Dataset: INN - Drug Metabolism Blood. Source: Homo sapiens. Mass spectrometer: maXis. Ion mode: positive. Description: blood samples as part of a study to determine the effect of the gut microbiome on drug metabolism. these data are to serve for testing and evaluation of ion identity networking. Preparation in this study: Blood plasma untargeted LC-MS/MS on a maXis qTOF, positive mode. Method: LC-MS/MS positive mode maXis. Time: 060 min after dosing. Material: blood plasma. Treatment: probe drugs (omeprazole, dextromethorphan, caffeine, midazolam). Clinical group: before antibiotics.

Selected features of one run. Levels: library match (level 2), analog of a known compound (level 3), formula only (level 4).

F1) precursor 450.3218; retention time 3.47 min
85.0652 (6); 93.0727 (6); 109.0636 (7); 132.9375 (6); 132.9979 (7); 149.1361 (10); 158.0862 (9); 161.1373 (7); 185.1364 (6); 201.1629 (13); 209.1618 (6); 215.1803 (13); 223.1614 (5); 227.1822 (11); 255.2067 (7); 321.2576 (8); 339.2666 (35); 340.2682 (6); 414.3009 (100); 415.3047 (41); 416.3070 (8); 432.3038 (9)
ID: [M+H]+ of C26H43NO5: Glycoursodeoxycholic acid, CC(CCC(=O)NCC(=O)O)C1CCC2C3C(O)CC4CC(O)CCC4(C)C3CCC12C, or an isomer much like it. Class: Steroids and steroid derivatives.

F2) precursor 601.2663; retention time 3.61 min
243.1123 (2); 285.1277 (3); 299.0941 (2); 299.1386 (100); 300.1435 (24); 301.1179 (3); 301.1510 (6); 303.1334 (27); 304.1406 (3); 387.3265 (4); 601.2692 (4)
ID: Likely formula C33H36N4O7 ([M+H]+, ion C33H37N4O7+). Class: Tetrapyrroles and derivatives.

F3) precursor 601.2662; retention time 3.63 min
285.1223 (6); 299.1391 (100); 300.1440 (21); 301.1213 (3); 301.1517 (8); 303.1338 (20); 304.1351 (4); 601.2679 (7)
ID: Ion formula C33H37N4O7+; adduct and structure open.

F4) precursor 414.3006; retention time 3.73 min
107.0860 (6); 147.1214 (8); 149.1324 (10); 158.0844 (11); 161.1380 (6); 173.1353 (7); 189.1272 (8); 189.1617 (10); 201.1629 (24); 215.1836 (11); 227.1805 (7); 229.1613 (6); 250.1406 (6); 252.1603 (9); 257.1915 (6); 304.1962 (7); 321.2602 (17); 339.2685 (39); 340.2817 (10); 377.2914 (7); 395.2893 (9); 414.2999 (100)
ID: Fragment formulas: 339.2685 C24H35O+, 321.2602 C24H33+, 201.1629 C15H21+, 189.1617 C14H21+. Ion formula C26H40NO3+; adduct and structure open. Possibly formed in the source.

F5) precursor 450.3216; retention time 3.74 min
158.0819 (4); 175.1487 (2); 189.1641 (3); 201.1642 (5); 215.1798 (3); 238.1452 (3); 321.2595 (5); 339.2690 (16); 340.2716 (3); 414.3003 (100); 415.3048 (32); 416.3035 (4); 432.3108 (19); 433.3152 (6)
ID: [M+H]+, C26H43NO5, CC(CCC(=O)NCC(=O)O)C1CCC2C3C(O)CC4CC(O)CCC4(C)C3CCC12C, Glycoursodeoxycholic acid [level 2] Could also be Glycohyodeoxycholic acid (CC(CCC(=O)NCC(=O)O)C1CCC2C3CC(O)C4CC(O)CCC4(C)C3CCC12C).

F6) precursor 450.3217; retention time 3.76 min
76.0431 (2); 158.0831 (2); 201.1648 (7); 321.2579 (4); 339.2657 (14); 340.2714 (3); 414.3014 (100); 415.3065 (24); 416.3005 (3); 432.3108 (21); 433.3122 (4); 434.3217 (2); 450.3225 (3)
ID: C26H43NO5, seen as [M+H]+. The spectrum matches Glycoursodeoxycholic acid, OC1CC2CC(O)CCC2(C)C2CCC3(C)C(C(C)CCC(=O)NCC(=O)O)CCC3C12 (MSI level 2). Could also be Glycohyodeoxycholic acid (CC(CCC(=O)NCC(=O)O)C1CCC2C3CC(O)C4CC(O)CCC4(C)C3CCC12C).

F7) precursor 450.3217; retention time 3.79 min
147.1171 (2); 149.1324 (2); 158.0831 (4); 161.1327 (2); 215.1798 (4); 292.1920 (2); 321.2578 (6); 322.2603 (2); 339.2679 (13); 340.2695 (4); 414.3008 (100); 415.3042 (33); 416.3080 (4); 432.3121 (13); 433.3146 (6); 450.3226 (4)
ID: Peaks explained: 432.3121 C26H42NO4+, 414.3008 C26H40NO3+, 339.2679 C24H35O+, 321.2578 C24H33+, 215.1798 C16H23+. [M+H]+ of C26H43NO5: Glycoursodeoxycholic acid, CC(CCC(=O)NCC(=O)O)C1CCC2C3C(O)CC4CC(O)CCC4(C)C3CCC12C, or an isomer much like it. Class: Steroids and steroid derivatives.

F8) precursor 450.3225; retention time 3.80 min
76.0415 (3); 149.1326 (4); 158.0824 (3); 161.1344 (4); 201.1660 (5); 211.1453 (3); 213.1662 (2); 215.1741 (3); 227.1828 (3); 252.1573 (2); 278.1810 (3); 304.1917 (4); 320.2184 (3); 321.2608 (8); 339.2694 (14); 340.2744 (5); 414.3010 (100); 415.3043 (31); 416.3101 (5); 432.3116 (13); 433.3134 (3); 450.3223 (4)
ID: Level 3: C26H43NO5 | [M+H]+ | Glycoursodeoxycholic acid or isomer | CC(CCC(=O)NCC(=O)O)C1CCC2C3C(O)CC4CC(O)CCC4(C)C3CCC12C Alternative with the same formula: glycodeoxycholic acid (CC(CCC(=O)NCC(=O)O)C1CCC2C3CCC4CC(O)CCC4(C)C3CC(O)C12C).

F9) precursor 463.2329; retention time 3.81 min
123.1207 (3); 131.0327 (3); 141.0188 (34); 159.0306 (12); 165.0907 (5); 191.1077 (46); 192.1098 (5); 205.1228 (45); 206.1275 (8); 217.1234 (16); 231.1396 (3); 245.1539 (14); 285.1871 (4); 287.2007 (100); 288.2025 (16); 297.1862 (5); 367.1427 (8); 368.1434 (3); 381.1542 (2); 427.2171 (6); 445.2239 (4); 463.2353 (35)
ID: Ion formula C25H35O8+; adduct and structure open.

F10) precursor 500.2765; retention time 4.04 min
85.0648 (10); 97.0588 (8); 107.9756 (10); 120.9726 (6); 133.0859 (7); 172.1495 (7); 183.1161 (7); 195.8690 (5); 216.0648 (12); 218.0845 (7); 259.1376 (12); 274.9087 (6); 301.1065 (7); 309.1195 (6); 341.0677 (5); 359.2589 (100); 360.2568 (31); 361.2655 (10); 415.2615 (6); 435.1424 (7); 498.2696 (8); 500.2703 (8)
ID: Fragments: 415.2615 C22H40O5P+, 359.2589 C23H35O3+, 85.0648 C5H9O+. LPE 20:5, C25H42NO7P, [M+H]+; lysophosphatidylethanolamine by its class-specific fragments.

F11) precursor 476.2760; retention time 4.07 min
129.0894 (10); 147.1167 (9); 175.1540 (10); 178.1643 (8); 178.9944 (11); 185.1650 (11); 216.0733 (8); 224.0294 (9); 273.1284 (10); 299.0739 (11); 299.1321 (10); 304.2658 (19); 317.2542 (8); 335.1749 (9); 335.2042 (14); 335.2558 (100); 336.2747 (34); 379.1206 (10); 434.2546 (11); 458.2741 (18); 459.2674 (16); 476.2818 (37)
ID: Fragments are those of a lysophosphatidylethanolamine. Mass fits LPE 18:3, C23H42NO7P, as [M+H]+. Double-bond position and branching are not determined.

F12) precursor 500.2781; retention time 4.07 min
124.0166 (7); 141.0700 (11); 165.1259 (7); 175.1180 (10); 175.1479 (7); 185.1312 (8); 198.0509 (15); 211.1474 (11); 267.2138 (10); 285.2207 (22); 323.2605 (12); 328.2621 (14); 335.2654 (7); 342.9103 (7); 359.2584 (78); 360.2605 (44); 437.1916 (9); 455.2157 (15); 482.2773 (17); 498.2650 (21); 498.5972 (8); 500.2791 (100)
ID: Main product ions: 359.2584 C23H35O3+, 285.2207 C20H29O+, 198.0509 C5H13NO5P+. [M+H]+ of LPE 20:5, C25H42NO7P (rule-based lipid annotation). Double-bond position and branching are not determined.

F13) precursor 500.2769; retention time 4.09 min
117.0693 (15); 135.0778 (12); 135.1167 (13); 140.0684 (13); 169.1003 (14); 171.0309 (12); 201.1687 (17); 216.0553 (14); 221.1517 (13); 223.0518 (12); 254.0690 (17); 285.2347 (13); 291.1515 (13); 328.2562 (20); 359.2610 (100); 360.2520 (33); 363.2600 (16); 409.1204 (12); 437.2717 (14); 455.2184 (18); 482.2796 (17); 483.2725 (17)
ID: Assigned ions: 455.2184 C23H36O7P+, 360.2520 C22H34NO3+, 359.2610 C23H35O3+, 117.0693 C9H9+. LPE 20:5, C25H42NO7P, [M+H]+; lysophosphatidylethanolamine by its class-specific fragments.

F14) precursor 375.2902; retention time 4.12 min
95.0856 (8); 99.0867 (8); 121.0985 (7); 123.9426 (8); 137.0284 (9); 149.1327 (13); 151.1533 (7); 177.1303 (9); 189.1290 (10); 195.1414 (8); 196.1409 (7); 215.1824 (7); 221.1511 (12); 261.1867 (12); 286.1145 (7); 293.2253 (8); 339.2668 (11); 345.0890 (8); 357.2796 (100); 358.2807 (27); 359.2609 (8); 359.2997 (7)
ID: Ion formula C24H39O3+; adduct and structure open.

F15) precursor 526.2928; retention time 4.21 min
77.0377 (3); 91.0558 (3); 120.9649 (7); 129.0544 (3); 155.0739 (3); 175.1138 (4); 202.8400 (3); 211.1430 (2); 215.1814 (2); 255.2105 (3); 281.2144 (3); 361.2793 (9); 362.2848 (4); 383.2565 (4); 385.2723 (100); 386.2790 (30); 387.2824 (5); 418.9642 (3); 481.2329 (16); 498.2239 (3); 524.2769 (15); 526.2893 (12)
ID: Fragments: 481.2329 C25H38O7P+, 386.2790 C21H41NO3P+, 175.1138 C12H15O+. Level 3: LPE 22:6 | C27H44NO7P | [M+H]+.

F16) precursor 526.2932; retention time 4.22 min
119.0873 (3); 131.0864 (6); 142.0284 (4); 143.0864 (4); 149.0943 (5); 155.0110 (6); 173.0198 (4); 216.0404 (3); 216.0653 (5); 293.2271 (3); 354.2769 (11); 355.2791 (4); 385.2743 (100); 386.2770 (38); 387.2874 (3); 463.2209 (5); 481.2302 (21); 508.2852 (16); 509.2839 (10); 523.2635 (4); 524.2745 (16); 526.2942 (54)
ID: Peaks explained: 508.2852 C27H43NO6P+, 481.2302 C25H38O7P+, 131.0864 C10H11+. Level 3: LPE 22:6 | C27H44NO7P | [M+H]+. Double-bond position and branching are not determined.

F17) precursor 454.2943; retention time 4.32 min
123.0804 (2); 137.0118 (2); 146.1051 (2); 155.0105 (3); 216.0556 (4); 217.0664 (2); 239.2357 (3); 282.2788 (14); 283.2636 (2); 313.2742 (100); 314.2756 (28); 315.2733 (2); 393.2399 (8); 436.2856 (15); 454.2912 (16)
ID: Assigned ions: 436.2856 C21H43NO6P+, 313.2742 C19H37O3+. Lipid: LPE 16:0 (C21H44NO7P, [M+H]+).

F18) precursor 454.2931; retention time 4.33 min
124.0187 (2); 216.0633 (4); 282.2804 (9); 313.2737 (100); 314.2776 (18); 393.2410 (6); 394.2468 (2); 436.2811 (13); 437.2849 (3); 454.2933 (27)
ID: Level 3: LPE 16:0 | C21H44NO7P | [M+H]+.

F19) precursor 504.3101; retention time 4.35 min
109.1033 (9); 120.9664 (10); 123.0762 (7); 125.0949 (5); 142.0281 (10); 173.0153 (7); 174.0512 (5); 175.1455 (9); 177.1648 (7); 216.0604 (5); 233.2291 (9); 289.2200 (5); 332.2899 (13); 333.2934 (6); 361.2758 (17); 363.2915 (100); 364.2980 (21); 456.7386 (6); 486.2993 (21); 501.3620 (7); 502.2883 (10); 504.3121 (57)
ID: lysophosphatidylethanolamine; LPE 20:3; C25H46NO7P; [M+H]+.

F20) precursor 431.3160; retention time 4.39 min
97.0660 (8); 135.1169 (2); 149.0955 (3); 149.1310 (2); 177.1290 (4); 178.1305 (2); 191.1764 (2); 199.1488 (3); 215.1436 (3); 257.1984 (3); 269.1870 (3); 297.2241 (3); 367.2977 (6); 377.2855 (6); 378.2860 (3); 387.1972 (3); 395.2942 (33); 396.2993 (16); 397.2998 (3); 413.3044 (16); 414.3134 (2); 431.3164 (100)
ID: Level 3: C27H42O4 | [M+H]+ | CC(CCCC(C)C1CCC2C3C(O)CC4=CC(=O)CCC4(C)C3CCC12C)C(=O)O or isomer

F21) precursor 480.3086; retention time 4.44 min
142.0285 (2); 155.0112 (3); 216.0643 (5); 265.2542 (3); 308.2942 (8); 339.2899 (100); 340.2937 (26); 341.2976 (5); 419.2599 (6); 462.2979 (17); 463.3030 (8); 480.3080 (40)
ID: lysophosphatidylethanolamine; LPE 18:1; C23H46NO7P; [M+H]+.

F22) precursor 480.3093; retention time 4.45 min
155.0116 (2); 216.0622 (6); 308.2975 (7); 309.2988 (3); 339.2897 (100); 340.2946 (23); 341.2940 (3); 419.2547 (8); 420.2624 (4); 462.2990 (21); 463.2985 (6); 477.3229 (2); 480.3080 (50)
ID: Lipid: LPE 18:1 (C23H46NO7P, [M+H]+).

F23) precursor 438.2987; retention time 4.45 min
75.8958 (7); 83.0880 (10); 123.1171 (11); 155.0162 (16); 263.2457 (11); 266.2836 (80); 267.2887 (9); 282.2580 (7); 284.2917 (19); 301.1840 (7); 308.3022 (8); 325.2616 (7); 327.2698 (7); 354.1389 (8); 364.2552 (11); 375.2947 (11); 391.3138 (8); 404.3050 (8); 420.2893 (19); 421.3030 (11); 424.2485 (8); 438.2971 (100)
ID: Ion formula C21H45NO6P+; adduct and structure open.

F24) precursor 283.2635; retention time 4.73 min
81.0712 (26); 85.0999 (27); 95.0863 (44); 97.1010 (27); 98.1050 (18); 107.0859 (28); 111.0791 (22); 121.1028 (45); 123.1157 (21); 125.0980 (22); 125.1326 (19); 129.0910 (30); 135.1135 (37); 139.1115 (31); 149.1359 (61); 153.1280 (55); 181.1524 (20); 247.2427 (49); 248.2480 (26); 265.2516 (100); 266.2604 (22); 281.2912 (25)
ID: Ion formula C18H35O2+; adduct and structure open.

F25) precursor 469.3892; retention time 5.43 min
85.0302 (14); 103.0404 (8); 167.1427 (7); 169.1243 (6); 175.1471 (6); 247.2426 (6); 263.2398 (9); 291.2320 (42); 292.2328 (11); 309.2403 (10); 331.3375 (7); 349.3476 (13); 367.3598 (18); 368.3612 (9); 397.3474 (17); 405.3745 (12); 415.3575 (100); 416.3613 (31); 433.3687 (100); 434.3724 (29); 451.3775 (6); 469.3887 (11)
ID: Ion formula probably C28H53O5+.
